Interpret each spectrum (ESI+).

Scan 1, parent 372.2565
strong (>30%): 150.0579 [C5H12NO2S+] 120.0805 [C8H10N+] 104.0527 [C4H10NS+] 166.0861 [C9H12NO2+] 133.0318 [C5H9O2S+]
medium (5-30%): 372.2563 [C20H38NO3S+ (precursor)] 102.0547 [C4H8NO2+] 324.2522 [C19H34NO3+ (CH4S lost)] 83.0854 [C6H11+] 121.1014 [C9H13+]
Call: Likely formula C20H37NO3S ([M+H]+, ion C20H38NO3S+). Class: Carboxylic acids and derivatives. Elutes at 857 s.

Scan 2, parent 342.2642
strong (>30%): 106.0498 [C3H8NO3+]
medium (5-30%): 342.2639 [C19H36NO4+ (precursor)] 88.0396 [C3H6NO2+] 81.0707 [C6H9+]
Call: Composition C19H36NO4+; not identified further. Class: Carboxylic acids and derivatives. Elutes at 785 s.

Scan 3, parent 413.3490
strong (>30%): 413.3478 [C22H45N4O3+ (precursor)]
medium (5-30%): 158.0924 [C6H12N3O2+] 116.0703 [C5H10NO2+] 175.1186 [C6H15N4O2+] 70.0653 [C4H8N+] 112.0867 [C5H10N3+] 354.3002 [C21H40NO3+ (CH5N3 lost)]
weak (<5%): 130.0974 [C5H12N3O+] 95.0855 [C7H11+] 72.0809 [C4H10N+]
Call: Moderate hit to C16:0 N-Acyl Arginine, CCCCCCCCCCCCCCCC(=O)NC(CCCN=C(N)N)C(=O)O; C22H44N4O3 as [M+H]+. The formula is firmer than the structure. Chain isomers are possible. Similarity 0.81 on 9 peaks. Elutes at 759 s.

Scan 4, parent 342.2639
strong (>30%): 106.0498 [C3H8NO3+]
medium (5-30%): 88.0396 [C3H6NO2+] 342.2649 [C19H36NO4+ (precursor)] 81.0703 [C6H9+]
Call: Composition C19H36NO4+; not identified further. Class: Carboxylic acids and derivatives. Elutes at 784 s.

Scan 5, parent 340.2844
strong (>30%): 118.0862 [C5H12NO2+] 72.0809 [C4H10N+]
medium (5-30%): 340.2850 [C20H38NO3+ (precursor)] 294.2792 [C19H36NO+ (CH2O2 lost)] 121.1013 [C9H13+] 81.0698 [C6H9+]
weak (<5%): 135.1170 95.0862
Call: Likely formula C20H37NO3 ([M+H]+, ion C20H38NO3+). Class: Carboxylic acids and derivatives. Elutes at 867 s.

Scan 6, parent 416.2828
strong (>30%): 166.0531 [C5H12NO3S+] 352.2852 [C21H38NO3+ (CH4OS lost)] 416.2831 [C22H42NO4S+ (precursor)]
medium (5-30%): 74.0235 [C2H4NO2+] 306.2794 [C20H36NO+] 102.0546 [C4H8NO2+]
Call: Likely formula C22H41NO4S ([M+H]+, ion C22H42NO4S+). Class: Carboxylic acids and derivatives. Elutes at 798 s.

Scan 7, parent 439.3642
strong (>30%): 439.3632 [C24H47N4O3+ (precursor)]
medium (5-30%): 158.0919 [C6H12N3O2+] 116.0704 [C5H10NO2+] 70.0652 [C4H8N+] 112.0867 [C5H10N3+]
weak (<5%): 95.0851 [C7H11+]
Call: Likely formula C24H46N4O3 ([M+H]+, ion C24H47N4O3+). Class: Carboxylic acids and derivatives. Elutes at 780 s.

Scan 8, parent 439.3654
strong (>30%): 439.3635 [C24H47N4O3+ (precursor)]
medium (5-30%): 116.0705 [C5H10NO2+] 158.0922 [C6H12N3O2+] 70.0652 [C4H8N+] 112.0868 [C5H10N3+]
weak (<5%): 95.0854 [C7H11+]
Call: Likely formula C24H46N4O3 ([M+H]+, ion C24H47N4O3+). Class: Carboxylic acids and derivatives. Elutes at 781 s.

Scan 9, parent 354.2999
strong (>30%): 132.1017 [C6H14NO2+] 86.0965 [C5H12N+] 116.0704 [C5H10NO2+]
medium (5-30%): 352.2844 354.2995 [C21H40NO3+ (precursor)] 70.0653 [C4H8N+]
weak (<5%): 95.0853
Call: Composition C21H40NO3+; not identified further. Class: Carboxylic acids and derivatives. Elutes at 891 s.

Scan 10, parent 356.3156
strong (>30%): 130.0857 [C6H12NO2+]
medium (5-30%): 84.0806 [C5H10N+] 88.0391 [C3H6NO2+] 356.3149 [C21H42NO3+ (precursor)] 310.3096 [C20H40NO+ (CH2O2 lost)]
weak (<5%): 100.1116 74.0236
Call: Likely formula C21H41NO3 ([M+H]+, ion C21H42NO3+). Elutes at 762 s.

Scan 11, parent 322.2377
strong (>30%): 220.1694 [C14H22NO+] 322.2372 [C19H32NO3+ (precursor)]
medium (5-30%): 94.0650 [C6H8N+] 304.2265 [C19H30NO2+ (H2O lost)]
weak (<5%): 136.0755 [C8H10NO+]
Call: Composition C19H32NO3+; not identified further. Elutes at 759 s.

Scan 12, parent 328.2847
strong (>30%): 86.0964 [C5H12N+] 132.1015 [C6H14NO2+]
medium (5-30%): 118.0862 72.0808 328.2842 [C19H38NO3+ (precursor)] 95.0853 [C7H11+] 81.0697 [C6H9+] 282.2788
weak (<5%): 197.1895 [C13H25O+] 109.1005 [C8H13+]
Call: C19H37NO3, [M+H]+, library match (level 2). SMILES CCCCCCCCCCCCC(=O)NC(CC(C)C)C(=O)O Branching and double-bond position are not determined by this spectrum. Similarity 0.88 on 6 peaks. Elutes at 870 s.

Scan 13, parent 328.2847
strong (>30%): 132.1015 [C6H14NO2+] 86.0964 [C5H12N+]
medium (5-30%): 76.0392 118.0861 328.2844 [C19H38NO3+ (precursor)] 95.0858 [C7H11+] 282.2784 81.0698 [C6H9+] 326.2678 197.1895 [C13H25O+]
Call: C19H37NO3, [M+H]+, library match (level 2). SMILES CCCCCCCCCCCCC(=O)NC(CC(C)C)C(=O)O Chain, branch and double-bond positions are not determined. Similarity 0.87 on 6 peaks. Elutes at 869 s.

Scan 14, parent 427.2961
strong (>30%): 188.0702 [C11H10NO2+] 205.0967 [C11H13N2O2+] 159.0916 [C10H11N2+] 86.0964 [C5H12N+] 146.0597 [C9H8NO+]
medium (5-30%): 132.1018 [C6H14NO2+] 427.2953 [C26H39N2O3+ (precursor)] 130.0651 [C9H8N+] 294.2416 [C18H32NO2+]
weak (<5%): 118.0649 [C8H8N+]
Call: Likely formula C26H38N2O3 ([M+H]+, ion C26H39N2O3+). Class: Carboxylic acids and derivatives. Elutes at 878 s.

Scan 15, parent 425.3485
strong (>30%): 425.3481 [C23H45N4O3+ (precursor)]
medium (5-30%): 116.0704 [C5H10NO2+] 158.0923 [C6H12N3O2+] 175.1186 [C6H15N4O2+] 70.0652 [C4H8N+] 112.0872 [C5H10N3+] 134.0442 294.2428 [C18H32NO2+] 366.2993 [C22H40NO3+ (CH5N3 lost)] 95.0856 [C7H11+]
Call: Likely formula C23H44N4O3 ([M+H]+, ion C23H45N4O3+). Class: Carboxylic acids and derivatives. Elutes at 759 s.

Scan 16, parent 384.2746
strong (>30%): 148.0601 [C5H10NO4+] 130.0495 [C5H8NO3+] 84.0443 [C4H6NO+] 102.0548 [C4H8NO2+]
medium (5-30%): 88.0392 382.3307 384.2747 [C21H38NO5+ (precursor)] 131.0891 95.0851 [C7H11+] 237.2214 [C16H29O+]
Call: [M+H]+ of FA 16:1 amide of glutamic acid, C21H37NO5; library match, given at the level the spectrum supports. Compound class: N-acyl amide. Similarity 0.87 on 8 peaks. Elutes at 791 s.

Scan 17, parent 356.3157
strong (>30%): 130.0862 [C6H12NO2+]
medium (5-30%): 84.0809 [C5H10N+] 88.0393 [C3H6NO2+] 356.3162 [C21H42NO3+ (precursor)] 310.3111 [C20H40NO+ (CH2O2 lost)]
weak (<5%): 100.1122 [C6H14N+]
Call: Likely formula C21H41NO3 ([M+H]+, ion C21H42NO3+). Elutes at 760 s.

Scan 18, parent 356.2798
strong (>30%): 120.0652 [C4H10NO3+] 102.0546 [C4H8NO2+] 74.0597 [C3H8NO+]
medium (5-30%): 356.2795 [C20H38NO4+ (precursor)]
weak (<5%): 81.0705 [C6H9+] 84.0445 [C4H6NO+] 121.1010 [C9H13+]
Call: FA 16:1 amide of threonine, C20H37NO4, [M+H]+ (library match). Alternative with the same formula: FA 16:1 amide of homoserine. Belongs to N-acyl amide. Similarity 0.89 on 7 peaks. Elutes at 802 s.

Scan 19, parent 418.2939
strong (>30%): 136.0752 [C8H10NO+] 182.0804 [C9H12NO3+] 165.0538 [C9H9O3+]
medium (5-30%): 119.0489 [C8H7O+]
weak (<5%): 81.0695
Call: Composition C25H40NO4+; not identified further. Class: Carboxylic acids and derivatives. Elutes at 838 s.

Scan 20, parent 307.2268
strong (>30%): 165.1274 [C11H17O+] 307.2270 [C19H31O3+ (precursor)]
medium (5-30%): 109.0649 [C7H9O+] 95.0492 [C6H7O+] 305.2101
weak (<5%): 93.0698
Call: Composition C19H31O3+; not identified further. Elutes at 861 s.
Candidates for C19H30O3 [M+H]+, with the chance of each: 9-(3-methyl-5-pentylfuran-2-yl)non-8-enoic acid, CCCCCc1cc(C)c(C=CCCCCCCC(=O)O)o1 0.39 | other 0.61

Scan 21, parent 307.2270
strong (>30%): 307.2261 [C19H31O3+ (precursor)] 109.0649 [C7H9O+]
medium (5-30%): 251.1636 [C15H23O3+ (C4H8 lost)] 81.0694 [C6H9+]
weak (<5%): 95.0854 [C7H11+] 93.0704 [C7H9+] 121.0637
Call: Composition C19H31O3+; not identified further. Elutes at 881 s.

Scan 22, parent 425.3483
strong (>30%): 425.3480 [C23H45N4O3+ (precursor)]
medium (5-30%): 116.0702 [C5H10NO2+] 158.0917 [C6H12N3O2+] 70.0649 [C4H8N+] 175.1186 [C6H15N4O2+] 112.0867 [C5H10N3+] 130.0918 294.2422 [C18H32NO2+]
weak (<5%): 95.0854 [C7H11+]
Call: Likely formula C23H44N4O3 ([M+H]+, ion C23H45N4O3+). Class: Carboxylic acids and derivatives. Elutes at 757 s.

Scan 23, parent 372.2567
strong (>30%): 150.0582 [C5H12NO2S+] 104.0528 [C4H10NS+] 120.0806 [C8H10N+] 166.0864 [C9H12NO2+]
medium (5-30%): 133.0321 [C5H9O2S+] 372.2566 [C20H38NO3S+ (precursor)] 324.2544 [C19H34NO3+ (CH4S lost)] 102.0548 [C4H8NO2+] 81.0701 [C6H9+] 95.0854 [C7H11+]
Call: Likely formula C20H37NO3S ([M+H]+, ion C20H38NO3S+). Class: Carboxylic acids and derivatives. Elutes at 856 s.

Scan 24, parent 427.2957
strong (>30%): 188.0700 [C11H10NO2+] 205.0965 [C11H13N2O2+] 159.0909 [C10H11N2+] 146.0596 [C9H8NO+]
medium (5-30%): 86.0963 [C5H12N+] 427.2937 [C26H39N2O3+ (precursor)] 132.1013 [C6H14NO2+] 381.2900 [C25H37N2O+ (CH2O2 lost)] 350.3051
weak (<5%): 118.0648
Call: Likely formula C26H38N2O3 ([M+H]+, ion C26H39N2O3+). Class: Carboxylic acids and derivatives. Elutes at 880 s.

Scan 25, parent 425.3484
strong (>30%): 425.3474 [C23H45N4O3+ (precursor)]
medium (5-30%): 158.0921 [C6H12N3O2+] 116.0706 [C5H10NO2+] 70.0650 [C4H8N+] 175.1187 [C6H15N4O2+] 112.0868 [C5H10N3+] 130.0962
weak (<5%): 294.2408 [C16H30N4O+•] 366.2999 [C22H40NO3+ (CH5N3 lost)] 95.0855 [C7H11+]
Call: Likely formula C23H44N4O3 ([M+H]+, ion C23H45N4O3+). Class: Carboxylic acids and derivatives. Elutes at 756 s.

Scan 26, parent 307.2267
strong (>30%): 165.1272 [C11H17O+] 307.2266 [C19H31O3+ (precursor)]
medium (5-30%): 109.0648 [C7H9O+] 95.0492 [C6H7O+] 166.1308
weak (<5%): 81.0698
Call: Composition C19H31O3+; not identified further. Elutes at 863 s.

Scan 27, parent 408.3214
strong (>30%): 110.0710 [C5H8N3+] 408.3210 [C23H42N3O3+ (precursor)] 156.0759 [C6H10N3O2+]
weak (<5%): 83.0601
Call: Likely formula C23H41N3O3 ([M+H]+, ion C23H42N3O3+). Class: Carboxylic acids and derivatives. Elutes at 788 s.
Candidates for C23H41N3O3 [M+H]+, with the chance of each: CCCCCCCCCCCCCCCCC(=O)NC(Cc1ncc[nH]1)C(=O)O 0.25 | 2-(heptadecanoylamino)-3-(1H-imidazol-5-yl)propanoic acid, CCCCCCCCCCCCCCCCC(=O)NC(Cc1cnc[nH]1)C(=O)O (in silico) 0.13 | other 0.62

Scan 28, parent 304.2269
strong (>30%): 109.0648 [C7H9O+] 165.1272 [C11H17O+]
medium (5-30%): 304.2268 [C19H30NO2+ (precursor)] 251.1640 95.0853 [C7H11+] 81.0695 [C6H9+] 119.0857 [C9H11+] 121.0650 [C8H9O+] 146.0968 [C10H12N+] 123.0807 [C8H11O+]
Call: Ion formula probably C19H30NO2+. This ion alone may not settle the call. Elutes at 755 s.

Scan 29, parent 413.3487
strong (>30%): 413.3475 [C22H45N4O3+ (precursor)]
medium (5-30%): 158.0918 [C6H12N3O2+] 116.0701 [C5H10NO2+] 175.1185 [C6H15N4O2+] 70.0651 [C4H8N+] 112.0866 [C5H10N3+] 100.0389 354.2994 [C21H40NO3+ (CH5N3 lost)]
weak (<5%): 86.0964 285.1445
Call: [M+H]+ of C22H44N4O3. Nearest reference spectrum C16:0 N-Acyl Arginine, CCCCCCCCCCCCCCCC(=O)NC(CCCN=C(N)N)C(=O)O; the fit is partial, so an isomer is as likely. The spectrum does not place double bonds or branches. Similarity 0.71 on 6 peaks. Elutes at 758 s.

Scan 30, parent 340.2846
strong (>30%): 118.0859 [C5H12NO2+] 72.0807 [C4H10N+]
medium (5-30%): 340.2838 [C20H38NO3+ (precursor)] 294.2792 [C19H36NO+ (CH2O2 lost)] 121.1009 [C9H13+] 83.0856 [C6H11+]
weak (<5%): 93.0696 [C7H9+] 135.1163 [C10H15+]
Call: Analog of FA 18:1 amide of norvaline; mass difference -42.0470, -C3H6. Ion C20H38NO3+, neutral C20H37NO3. Suggests C3H6 fewer (shorter chain). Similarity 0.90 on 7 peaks. Elutes at 869 s.

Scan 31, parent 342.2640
strong (>30%): 106.0496 [C3H8NO3+]
medium (5-30%): 342.2632 [C19H36NO4+ (precursor)] 88.0389 [C3H6NO2+] 81.0695 [C6H9+]
weak (<5%): 95.0853 [C7H11+] 121.1004 [C9H13+] 237.2209 [C16H29O+]
Call: Composition C19H36NO4+; not identified further. Class: Carboxylic acids and derivatives. Elutes at 782 s.

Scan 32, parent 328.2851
strong (>30%): 86.0964 [C5H12N+] 132.1016 [C6H14NO2+]
medium (5-30%): 118.0858 72.0807 328.2847 [C19H38NO3+ (precursor)] 95.0854 [C7H11+] 282.2788
weak (<5%): 81.0702 [C6H9+] 109.1015 [C8H13+]
Call: [M+H]+ of C19H37NO3; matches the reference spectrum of CCCCCCCCCCCCC(=O)NC(CC(C)C)C(=O)O. Branching and double-bond position are not determined by this spectrum. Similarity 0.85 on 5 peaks. Elutes at 872 s.

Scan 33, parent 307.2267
strong (>30%): 307.2268 [C19H31O3+ (precursor)] 109.0648 [C7H9O+] 165.1273 [C11H17O+]
medium (5-30%): 251.1641 [C15H23O3+ (C4H8 lost)] 95.0493 [C6H7O+] 81.0700 [C6H9+]
weak (<5%): 93.0700 [C7H9+] 289.2166 [C19H29O2+ (H2O lost)] 110.0685 121.0648 [C8H9O+]
Call: Likely formula C19H30O3 ([M+H]+, ion C19H31O3+). Elutes at 867 s.
Candidates for C19H30O3 [M+H]+, with the chance of each: 9-(3-methyl-5-pentylfuran-2-yl)non-8-enoic acid, CCCCCc1cc(C)c(C=CCCCCCCC(=O)O)o1 0.20 | other 0.80

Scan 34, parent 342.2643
strong (>30%): 120.0654 [C4H10NO3+] 102.0546 [C4H8NO2+]
medium (5-30%): 74.0598 [C3H8NO+] 342.2635 [C19H36NO4+ (precursor)] 83.0857 [C6H11+] 93.0695 [C7H9+]
weak (<5%): 121.1010 [C9H13+] 223.2047
Call: Lipid FA 15:1 amide of threonine (C19H35NO4, [M+H]+), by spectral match. (N-acyl amide). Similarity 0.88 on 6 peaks. Elutes at 767 s.

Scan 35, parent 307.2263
strong (>30%): 165.1273 [C11H17O+] 307.2266 [C19H31O3+ (precursor)]
medium (5-30%): 109.0648 [C7H9O+] 95.0494 [C6H7O+]
weak (<5%): 305.2090
Call: Composition C19H31O3+; not identified further. Elutes at 862 s.

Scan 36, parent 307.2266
strong (>30%): 307.2267 [C19H31O3+ (precursor)] 165.1274 [C11H17O+] 109.0649 [C7H9O+]
medium (5-30%): 95.0492 [C6H7O+] 251.1642 [C15H23O3+ (C4H8 lost)] 166.1309
weak (<5%): 81.0701 [C6H9+] 93.0700 [C7H9+] 289.2168 [C19H29O2+ (H2O lost)] 121.0646 [C8H9O+]
Call: Composition C19H31O3+; not identified further. Elutes at 866 s.

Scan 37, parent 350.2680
strong (>30%): 350.2689 [C21H36NO3+ (precursor)]
medium (5-30%): 108.0811 [C7H10N+] 264.1961 [C16H26NO2+ (C5H10O lost)]
weak (<5%): 81.0700 [C6H9+]
Call: Composition C21H36NO3+; not identified further. Elutes at 868 s.

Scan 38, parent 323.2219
strong (>30%): 179.1067 [C11H15O2+] 305.2111 [C19H29O3+ (H2O lost)] 323.2213 [C19H31O4+ (precursor)]
medium (5-30%): 107.0849 [C8H11+]
weak (<5%): 125.0962 [C8H13O+] 79.0536
Call: Likely formula C19H30O4 ([M+H]+, ion C19H31O4+). Elutes at 818 s.
Candidates for C19H30O4 [M+H]+, with the chance of each: COc1cc(OC)c2c(c1C)CC(CCCCCC(C)O)OC2 0.12 | 6-dec-9-enyl-3-(1-hydroxybutylidene)oxane-2,4-dione, C=CCCCCCCCCC1CC(=O)C(=C(O)CCC)C(=O)O1 0.04 | 2,6-dimethoxy-3,5-dipentylbenzoic acid, CCCCCc1cc(CCCCC)c(OC)c(C(=O)O)c1OC 0.03 | other 0.81

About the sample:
Organism: Pseudoalteromonas
Instrument: impact II
Extract: Wet
Strain: Cnat-2-18
Medium: agar
Project: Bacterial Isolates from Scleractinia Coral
